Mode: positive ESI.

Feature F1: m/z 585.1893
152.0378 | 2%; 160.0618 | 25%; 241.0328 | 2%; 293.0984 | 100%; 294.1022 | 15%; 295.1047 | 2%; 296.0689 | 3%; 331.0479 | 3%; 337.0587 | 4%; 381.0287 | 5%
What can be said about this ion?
Composition C20H33N4O16+; not identified further. Likely class: Carboxylic acids and derivatives. It comes off at 0.3 min.

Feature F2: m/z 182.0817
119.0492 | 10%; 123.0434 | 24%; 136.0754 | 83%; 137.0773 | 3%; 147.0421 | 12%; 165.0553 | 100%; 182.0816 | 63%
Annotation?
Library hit: Tyrosine; C9H11NO3; [M+H]+; NC(Cc1ccc(O)cc1)C(=O)O. Regioisomers cannot be ruled out by MS2. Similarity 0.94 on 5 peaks. It comes off at 0.4 min.

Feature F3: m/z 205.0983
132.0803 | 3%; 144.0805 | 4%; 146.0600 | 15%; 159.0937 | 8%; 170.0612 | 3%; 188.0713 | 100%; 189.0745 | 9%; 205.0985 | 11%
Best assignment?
Level 2: Tryptophan | C11H12N2O2 | [M+H]+ | C(=O)(O)C(N)Cc1c[nH]c2ccccc12 Alternative with the same formula: O=C(O)CNCc1c[nH]c2ccccc12. (Organoheterocyclic compounds > Indoles and derivatives). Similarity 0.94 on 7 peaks. It comes off at 1.3 min.

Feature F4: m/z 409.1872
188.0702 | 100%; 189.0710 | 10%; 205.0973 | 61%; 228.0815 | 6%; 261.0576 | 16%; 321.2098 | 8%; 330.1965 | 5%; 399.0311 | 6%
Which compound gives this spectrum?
Assigned ions: 228.0815 C17H10N+, 205.0973 C11H13N2O2+, 188.0702 C11H10NO2+. Composition C22H25N4O4+; not identified further. Likely class: Indoles and derivatives. It comes off at 1.4 min.

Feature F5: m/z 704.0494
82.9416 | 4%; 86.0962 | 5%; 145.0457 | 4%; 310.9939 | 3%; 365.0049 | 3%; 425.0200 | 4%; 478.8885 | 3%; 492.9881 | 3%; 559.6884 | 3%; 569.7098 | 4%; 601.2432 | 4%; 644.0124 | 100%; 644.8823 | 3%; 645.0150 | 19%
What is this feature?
Formula C18H20F3N3O23 ([M+H]+), rings plus double bonds: 9. No structure assigned. It comes off at 1.8 min.

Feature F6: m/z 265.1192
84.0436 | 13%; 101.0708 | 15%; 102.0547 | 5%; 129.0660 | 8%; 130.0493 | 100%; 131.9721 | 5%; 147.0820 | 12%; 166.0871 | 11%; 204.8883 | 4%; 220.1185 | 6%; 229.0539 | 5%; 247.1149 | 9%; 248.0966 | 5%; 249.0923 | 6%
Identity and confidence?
Formula C13H16N2O4, ion [M+H]+. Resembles Phenylacetylglutamine (NC(=O)CCC(NC(=O)Cc1ccccc1)C(=O)O) but not peak for peak; possibly an isomer. (Organic acids and derivatives > Carboxylic acids and derivatives). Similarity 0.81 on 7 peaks. It comes off at 2.2 min.

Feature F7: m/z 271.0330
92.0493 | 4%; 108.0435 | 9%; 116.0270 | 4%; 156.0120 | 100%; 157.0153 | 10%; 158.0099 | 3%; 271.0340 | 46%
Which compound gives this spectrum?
Neutral formula C9H10N4O2S2 ([M+H]+); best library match sulfamethizole, SMILES Cc1nnc(NS(=O)(=O)c2ccc(N)cc2)s1. Isomers are not excluded. Belongs to Benzenoids > Benzene and substituted derivatives. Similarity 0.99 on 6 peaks. It comes off at 2.5 min.

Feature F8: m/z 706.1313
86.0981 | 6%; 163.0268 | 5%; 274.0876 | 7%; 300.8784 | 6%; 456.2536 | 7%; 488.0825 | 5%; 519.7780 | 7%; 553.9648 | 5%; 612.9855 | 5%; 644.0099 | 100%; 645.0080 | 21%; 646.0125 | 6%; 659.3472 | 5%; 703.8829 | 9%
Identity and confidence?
Unassigned. It comes off at 2.7 min.

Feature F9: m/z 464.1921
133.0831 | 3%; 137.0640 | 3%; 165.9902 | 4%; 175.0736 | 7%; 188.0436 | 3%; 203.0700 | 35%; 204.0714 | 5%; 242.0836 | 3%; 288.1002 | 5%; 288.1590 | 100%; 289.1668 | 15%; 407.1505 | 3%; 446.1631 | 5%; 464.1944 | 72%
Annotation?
Fragment formulas: 288.1590 C17H22NO3+, 203.0700 C12H11O3+. Likely formula C23H29NO9 ([M+H]+, ion C23H30NO9+). Likely class: Organooxygen compounds. It comes off at 3.0 min.
Chance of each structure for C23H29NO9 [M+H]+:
  COc1cc(C=CC=CC(=O)N2CCCCC2)ccc1OC1OC(C(=O)O)C(O)C(O)C1O (in silico): 0.20
  other: 0.80

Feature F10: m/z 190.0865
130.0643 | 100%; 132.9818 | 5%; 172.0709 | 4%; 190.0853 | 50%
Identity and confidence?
Likely formula C11H11NO2 ([M+H]+, ion C11H12NO2+). It comes off at 3.1 min.
Chance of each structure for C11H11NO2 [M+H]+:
  Indole-3-propionic acid, O=C(O)CCc1c[nH]c2ccccc12: 0.27
  other: 0.73

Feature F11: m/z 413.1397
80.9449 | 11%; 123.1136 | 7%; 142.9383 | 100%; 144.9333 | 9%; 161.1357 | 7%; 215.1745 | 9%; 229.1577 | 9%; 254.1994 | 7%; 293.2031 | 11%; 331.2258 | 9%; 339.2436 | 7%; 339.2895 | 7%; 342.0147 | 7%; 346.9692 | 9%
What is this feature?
Unknown. It comes off at 3.4 min.

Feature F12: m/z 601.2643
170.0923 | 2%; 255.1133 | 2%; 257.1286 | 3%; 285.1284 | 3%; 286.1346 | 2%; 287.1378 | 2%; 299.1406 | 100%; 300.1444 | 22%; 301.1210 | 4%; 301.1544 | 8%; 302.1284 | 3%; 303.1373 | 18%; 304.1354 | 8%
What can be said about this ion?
Composition C33H37N4O7+; not identified further. Likely class: Tetrapyrroles and derivatives. It comes off at 3.6 min.

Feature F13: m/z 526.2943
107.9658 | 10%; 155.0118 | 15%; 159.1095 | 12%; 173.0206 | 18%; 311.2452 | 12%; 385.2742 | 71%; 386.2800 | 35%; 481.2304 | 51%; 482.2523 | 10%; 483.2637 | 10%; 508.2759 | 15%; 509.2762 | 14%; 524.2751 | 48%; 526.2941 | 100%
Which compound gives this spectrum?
Level 3: LPE 22:6 | C27H44NO7P | [M+H]+. The chain is known only by its carbons and double bonds. It comes off at 4.2 min.

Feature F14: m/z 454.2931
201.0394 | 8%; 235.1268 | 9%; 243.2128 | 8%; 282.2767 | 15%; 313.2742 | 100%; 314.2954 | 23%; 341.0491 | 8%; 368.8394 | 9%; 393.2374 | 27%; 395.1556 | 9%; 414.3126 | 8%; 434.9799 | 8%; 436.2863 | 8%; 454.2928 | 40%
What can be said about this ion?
Fragments are those of a lysophosphatidylethanolamine. Mass fits LPE 16:0, C21H44NO7P, as [M+H]+. The spectrum gives chain length, not branching or attachment site. It comes off at 4.3 min.

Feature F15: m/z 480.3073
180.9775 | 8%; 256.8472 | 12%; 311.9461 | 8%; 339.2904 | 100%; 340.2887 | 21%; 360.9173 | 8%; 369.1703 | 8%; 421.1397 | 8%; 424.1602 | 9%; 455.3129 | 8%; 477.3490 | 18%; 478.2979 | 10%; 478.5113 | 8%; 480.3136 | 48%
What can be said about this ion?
Fragments are those of a lysophosphatidylethanolamine. Mass fits LPE 18:1, C23H46NO7P, as [M+H]+. The chain is known only by its carbons and double bonds. It comes off at 4.4 min.

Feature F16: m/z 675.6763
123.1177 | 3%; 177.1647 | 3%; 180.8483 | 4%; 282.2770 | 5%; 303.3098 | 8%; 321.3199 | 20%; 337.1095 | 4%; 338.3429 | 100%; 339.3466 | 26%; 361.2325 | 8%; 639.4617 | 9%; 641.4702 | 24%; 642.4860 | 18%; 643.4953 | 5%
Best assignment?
Peaks explained: 338.3429 C22H44NO+, 282.2770 C18H36NO+. Composition C44H87N2O2+; not identified further. It comes off at 5.9 min.

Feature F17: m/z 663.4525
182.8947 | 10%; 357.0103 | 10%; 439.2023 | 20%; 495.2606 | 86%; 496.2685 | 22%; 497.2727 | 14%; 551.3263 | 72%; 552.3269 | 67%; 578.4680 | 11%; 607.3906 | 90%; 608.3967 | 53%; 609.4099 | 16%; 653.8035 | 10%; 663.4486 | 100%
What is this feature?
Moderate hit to Tris(2,4-di-tert-butylphenyl)phosphate, O(c1ccc(C(C)(C)C)cc1C(C)(C)C)P(=O)(Oc1ccc(C(C)(C)C)cc1C(C)(C)C)Oc1ccc(C(C)(C)C)cc1C(C)(C)C; C42H63O4P as [M+H]+. The formula is firmer than the structure. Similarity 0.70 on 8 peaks. It comes off at 6.3 min.

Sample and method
Source: Homo sapiens
Mass spectrometer: maXis
Dataset: DrugMetabolism
Tags: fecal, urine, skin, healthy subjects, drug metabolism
